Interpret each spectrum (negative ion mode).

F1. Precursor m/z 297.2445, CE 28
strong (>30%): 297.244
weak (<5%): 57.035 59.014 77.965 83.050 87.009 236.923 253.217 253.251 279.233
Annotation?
Composition C18H33O3-; not identified further. Eluted at 73 s.
Peak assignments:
m/z 57.035 C3H5O-
m/z 59.014 C2H3O2-
m/z 83.050 C5H7O-
m/z 87.009 C3H3O3-
m/z 253.217 C16H29O2-
m/z 279.233 C18H31O2-
m/z 297.244 C18H33O3- precursor

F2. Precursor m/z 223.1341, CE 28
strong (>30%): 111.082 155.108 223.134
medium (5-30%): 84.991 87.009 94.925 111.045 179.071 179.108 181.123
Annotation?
Composition C13H19O3-; not identified further. Eluted at 78 s.
Peak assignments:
m/z 87.009 C3H3O3-
m/z 111.045 C6H7O2-
m/z 111.082 C7H11O-
m/z 155.108 C9H15O2-
m/z 179.071 C10H11O3-
m/z 179.108 C11H15O2-
m/z 181.123 C11H17O2-
m/z 223.134 C13H19O3- precursor

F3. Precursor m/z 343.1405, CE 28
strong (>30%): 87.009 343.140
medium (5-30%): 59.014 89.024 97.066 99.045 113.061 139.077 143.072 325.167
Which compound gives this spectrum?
Composition C16H23O8-; not identified further. Eluted at 82 s.
Peak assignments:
m/z 59.014 C2H3O2-
m/z 87.009 C3H3O3-
m/z 89.024 C3H5O3-
m/z 97.066 C6H9O-
m/z 99.045 C5H7O2-
m/z 113.061 C6H9O2-
m/z 139.077 C8H11O2-
m/z 143.072 C7H11O3-
m/z 343.140 C16H23O8- precursor

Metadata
Organism: Mus musculus
MS platform: Thermo Q Exactive HF hybrid Orbitrap
Sample: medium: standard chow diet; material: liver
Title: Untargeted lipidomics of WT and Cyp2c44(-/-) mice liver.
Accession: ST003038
